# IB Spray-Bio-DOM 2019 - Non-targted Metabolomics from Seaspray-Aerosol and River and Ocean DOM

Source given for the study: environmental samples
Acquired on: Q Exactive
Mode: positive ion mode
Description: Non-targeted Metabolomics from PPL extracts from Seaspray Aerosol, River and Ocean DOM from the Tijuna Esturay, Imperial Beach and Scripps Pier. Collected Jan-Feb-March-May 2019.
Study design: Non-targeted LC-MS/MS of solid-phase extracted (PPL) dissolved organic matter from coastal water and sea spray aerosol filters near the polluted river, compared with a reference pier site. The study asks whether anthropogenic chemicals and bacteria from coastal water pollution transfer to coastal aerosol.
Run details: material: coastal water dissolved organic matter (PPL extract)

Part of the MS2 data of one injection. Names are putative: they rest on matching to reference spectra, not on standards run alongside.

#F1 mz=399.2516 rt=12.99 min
83.0858 → 25.5 "C6H11+"
98.9844 → 16.4 "H4O4P+"
101.0964 → 36.9 "C6H13O+ (*CCOCCCC)"
125.0002 → 5.2 "C2H6O4P+"
142.1230 → 3.2
143.0107 → 17.1 "C2H8O5P+"
199.0734 → 100.0 "C6H16O5P+"
225.0898 → 2.2 "C8H18O5P+ (C10H22O2 lost)"
243.1004 → 2.9 "C8H20O6P+ (C10H20O lost)"
299.1624 → 37.1 "C12H28O6P+ (*OP(=O)(OCCOCCCC)OCCOCCCC)"
399.2541 → 6.8 "C18H40O7P+ (precursor)"
Putatively Tri(butoxyethyl)phosphate (C18H39O7P, [M+H]+): C(C)CCOCCOP(=O)(OCCOCCCC)OCCOCCCC

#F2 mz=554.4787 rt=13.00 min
76.0397 → 93.4 "C2H6NO2+"
81.0701 → 16.1 "C6H9+"
83.0857 → 17.4 "C6H11+"
90.0552 → 45.0 "C3H8NO2+"
95.0856 → 15.0 "C7H11+"
97.0650 → 6.1 "C6H9O+"
97.1014 → 16.5 "C7H13+"
107.0859 → 9.8 "C8H11+"
109.1018 → 13.2 "C8H13+"
111.1170 → 10.0 "C8H15+"
121.1013 → 16.9 "C9H13+"
123.1171 → 9.7 "C9H15+"
135.1174 → 16.1 "C10H15+"
137.1331 → 8.8 "C10H17+"
149.1328 → 9.0 "C11H17+"
219.2119 → 15.0 "C16H27+"
237.2215 → 35.3 "C16H29O+"
252.2306 → 3.6
266.2489 → 9.5 "C17H32NO+"
298.2387 → 5.9 "C17H32NO3+"
311.2951 → 3.8
312.2542 → 100.0 "C18H34NO3+"
312.2903 → 5.3 "C19H38NO2+"
326.2700 → 3.2
330.2641 → 34.5 "C18H36NO4+"
418.1802 → 3.8
483.8659 → 3.3
497.1517 → 3.2
Composition C33H64NO5+; not identified further. Likely class: Carboxylic acids and derivatives. (p = 1.00)

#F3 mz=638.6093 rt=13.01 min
83.0858 → 2.7
95.0857 → 3.0
97.1013 → 2.2
283.2639 → 100.0 "C18H35O2+"
311.2952 → 97.0 "C20H39O2+"
638.6099 → 44.7 "C40H80NO4+ (precursor)"
Composition C40H80NO4+; not identified further. (p = 0.95)

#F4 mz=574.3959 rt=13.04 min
86.0967 → 4.5 "C5H12N+"
104.1072 → 80.3 "C5H14NO+"
132.1022 → 21.7 "C6H14NO2+"
472.3649 → 3.2 "C26H50NO6+ (C4H6O3 lost)"
486.3784 → 2.3
574.3962 → 100.0 "C30H56NO9+ (precursor)"
Formula only (level 4): ion C30H56NO9+; adduct uncertain.

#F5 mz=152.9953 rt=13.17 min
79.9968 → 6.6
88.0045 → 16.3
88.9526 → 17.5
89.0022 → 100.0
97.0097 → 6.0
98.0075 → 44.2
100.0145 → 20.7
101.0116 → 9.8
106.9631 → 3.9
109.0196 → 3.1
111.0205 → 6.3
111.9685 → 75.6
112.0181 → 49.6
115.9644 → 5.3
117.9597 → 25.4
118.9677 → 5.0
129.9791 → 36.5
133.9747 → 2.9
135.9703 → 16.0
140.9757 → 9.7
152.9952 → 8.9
Not annotated.

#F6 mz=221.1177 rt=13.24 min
90.9766 → 2.8
91.0542 → 3.5
97.9912 → 2.8
105.0698 → 5.4 "C8H9+ (C5H8O3 lost)"
107.0858 → 3.5
109.0648 → 2.8
113.9635 → 4.2
116.0019 → 3.5
119.0856 → 6.7 "C9H11+ (C4H6O3 lost)"
123.0440 → 2.9
133.1015 → 9.4 "C10H13+ (C3H4O3 lost)"
137.0601 → 10.4 "C8H9O2+ (C5H8O lost)"
147.0803 → 5.8 "C10H11O+ (C3H6O2 lost)"
147.1168 → 5.4 "C11H15+ (C2H2O3 lost)"
157.1021 → 3.3
161.0596 → 5.1 "C10H9O2+ (C3H8O lost)"
161.0965 → 100.0 "C11H13O+ (C2H4O2 lost)"
161.1328 → 3.0
163.0750 → 4.4 "C10H11O2+ (C3H6O lost)"
165.0551 → 66.6 "C9H9O3+ (C4H8 lost)"
175.0752 → 4.5 "C11H11O2+ (C2H6O lost)"
175.1123 → 27.6 "C12H15O+ (CH2O2 lost)"
179.0702 → 3.3
179.1070 → 49.7 "C11H15O2+ (C2H2O lost)"
193.1214 → 4.9
203.0697 → 3.8
203.1068 → 27.4 "C13H15O2+ (H2O lost)"
221.1170 → 70.6 "C13H17O3+ (precursor)"
Composition C13H17O3+; not identified further. (p = 1.00)

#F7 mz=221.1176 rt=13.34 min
85.0285 → 2.7
90.9767 → 3.0
91.0541 → 3.6
93.0698 → 3.3
105.0702 → 7.1 "C8H9+ (C5H8O3 lost)"
107.0856 → 2.7
119.0857 → 8.3 "C9H11+ (C4H6O3 lost)"
121.0648 → 3.9
123.0803 → 3.1
133.1014 → 9.3 "C10H13+ (C3H4O3 lost)"
135.0805 → 2.7
137.0600 → 15.1 "C8H9O2+ (C5H8O lost)"
137.0963 → 2.9
147.0805 → 3.6
147.1166 → 5.3 "C11H15+ (C2H2O3 lost)"
157.1015 → 2.8
161.0593 → 3.8
161.0964 → 100.0 "C11H13O+ (C2H4O2 lost)"
161.1327 → 3.4
165.0549 → 55.8 "C9H9O3+ (C4H8 lost)"
175.0749 → 3.9
175.1120 → 31.0 "C12H15O+ (CH2O2 lost)"
179.1070 → 49.8 "C11H15O2+ (C2H2O lost)"
193.1226 → 6.7 "C12H17O2+ (CO lost)"
203.0688 → 3.3
203.1068 → 27.3 "C13H15O2+ (H2O lost)"
203.1425 → 2.6
221.1168 → 66.3 "C13H17O3+ (precursor)"
Composition C13H17O3+; not identified further. (p = 1.00)

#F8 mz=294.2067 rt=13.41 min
161.0965 → 35.6 "C11H13O+ (C6H15NO2 lost)"
165.0551 → 17.8 "C9H9O3+ (C8H19N lost)"
175.1121 → 10.1 "C12H15O+ (C5H13NO2 lost)"
179.1068 → 9.9 "C11H15O2+ (C6H13NO lost)"
203.1069 → 45.8
221.1177 → 100.0 "C13H17O3+ (C4H11N lost)"
277.1811 → 4.1 "C17H25O3+ (NH3 lost)"
294.2083 → 3.6 "C17H28NO3+ (precursor)"
Composition C17H28NO3+; not identified further. Likely class: Benzene and substituted derivatives. (p = 1.00)

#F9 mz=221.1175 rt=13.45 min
90.9768 → 3.7
91.0544 → 2.6
93.0700 → 2.6
95.0857 → 3.0
105.0702 → 6.8 "C8H9+ (C5H8O3 lost)"
109.1012 → 2.8
119.0854 → 5.4 "C9H11+ (C4H6O3 lost)"
121.1010 → 2.8
123.0807 → 2.6
133.0644 → 2.7
133.1014 → 9.2 "C10H13+ (C3H4O3 lost)"
137.0602 → 13.6 "C8H9O2+ (C5H8O lost)"
137.0960 → 4.5 "C9H13O+ (C4H4O2 lost)"
147.0805 → 4.7 "C10H11O+ (C3H6O2 lost)"
147.1169 → 5.4 "C11H15+ (C2H2O3 lost)"
151.0758 → 3.0
161.0599 → 2.6
161.0964 → 100.0 "C11H13O+ (C2H4O2 lost)"
163.0757 → 3.0
165.0550 → 61.8 "C9H9O3+ (C4H8 lost)"
175.0753 → 2.7
175.1121 → 28.6 "C12H15O+ (CH2O2 lost)"
175.1470 → 2.5
179.1069 → 52.0 "C11H15O2+ (C2H2O lost)"
193.1224 → 4.9 "C12H17O2+ (CO lost)"
203.0699 → 3.0
203.1069 → 23.0 "C13H15O2+ (H2O lost)"
221.1171 → 79.1 "C13H17O3+ (precursor)"
Composition C13H17O3+; not identified further. (p = 1.00)

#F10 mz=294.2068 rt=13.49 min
161.0965 → 38.0 "C11H13O+ (C6H15NO2 lost)"
165.0550 → 18.2 "C9H9O3+ (C8H19N lost)"
175.1118 → 11.1 "C12H15O+ (C5H13NO2 lost)"
179.1067 → 7.7 "C11H15O2+ (C6H13NO lost)"
203.1069 → 43.7
221.1177 → 100.0 "C13H17O3+ (C4H11N lost)"
277.1810 → 4.0 "C17H25O3+ (NH3 lost)"
294.2078 → 2.8 "C17H28NO3+ (precursor)"
Composition C17H28NO3+; not identified further. Likely class: Benzene and substituted derivatives. (p = 1.00)

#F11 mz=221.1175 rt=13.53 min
83.0493 → 2.8
90.9765 → 4.8
91.0541 → 3.3
95.0491 → 3.0
105.0700 → 7.4 "C8H9+ (C5H8O3 lost)"
117.0698 → 3.1
119.0855 → 6.0 "C9H11+ (C4H6O3 lost)"
121.0648 → 3.1
133.0646 → 3.0
133.1016 → 8.6 "C10H13+ (C3H4O3 lost)"
135.0803 → 2.9
137.0602 → 17.0 "C8H9O2+ (C5H8O lost)"
137.0958 → 3.7
143.0862 → 3.2
147.0802 → 4.9 "C10H11O+ (C3H6O2 lost)"
147.1165 → 4.1 "C11H15+ (C2H2O3 lost)"
157.1014 → 3.0
161.0596 → 4.2 "C10H9O2+ (C3H8O lost)"
161.0964 → 100.0 "C11H13O+ (C2H4O2 lost)"
161.1323 → 4.1
165.0550 → 61.4 "C9H9O3+ (C4H8 lost)"
175.0752 → 2.8
175.1119 → 27.7 "C12H15O+ (CH2O2 lost)"
179.1069 → 52.1 "C11H15O2+ (C2H2O lost)"
193.1223 → 7.4 "C12H17O2+ (CO lost)"
203.0697 → 5.3
203.1063 → 27.7 "C13H15O2+ (H2O lost)"
221.1170 → 81.3 "C13H17O3+ (precursor)"
Composition C13H17O3+; not identified further. (p = 1.00)

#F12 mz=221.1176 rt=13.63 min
90.9767 → 6.7
91.0542 → 5.4 "C7H7+ (C6H10O3 lost)"
93.0699 → 3.3
105.0698 → 7.1 "C8H9+ (C5H8O3 lost)"
107.0853 → 3.4
119.0858 → 9.0 "C9H11+ (C4H6O3 lost)"
121.0646 → 5.7 "C8H9O+ (C5H8O2 lost)"
133.0649 → 5.8 "C9H9O+ (C4H8O2 lost)"
133.1019 → 8.5 "C10H13+ (C3H4O3 lost)"
137.0600 → 18.3 "C8H9O2+ (C5H8O lost)"
137.0958 → 4.3 "C9H13O+ (C4H4O2 lost)"
143.0855 → 3.6
147.0802 → 6.5 "C10H11O+ (C3H6O2 lost)"
147.1165 → 4.4 "C11H15+ (C2H2O3 lost)"
151.0755 → 3.8
157.1018 → 3.3
161.0597 → 4.7 "C10H9O2+ (C3H8O lost)"
161.0965 → 100.0 "C11H13O+ (C2H4O2 lost)"
161.1323 → 4.6
165.0550 → 72.3 "C9H9O3+ (C4H8 lost)"
175.0755 → 4.1 "C11H11O2+ (C2H6O lost)"
175.1121 → 36.8 "C12H15O+ (CH2O2 lost)"
175.1487 → 3.2
179.1070 → 61.9 "C11H15O2+ (C2H2O lost)"
193.1218 → 6.9 "C12H17O2+ (CO lost)"
203.0700 → 3.8
203.1067 → 30.5 "C13H15O2+ (H2O lost)"
221.1171 → 96.2 "C13H17O3+ (precursor)"
Composition C13H17O3+; not identified further. (p = 1.00)
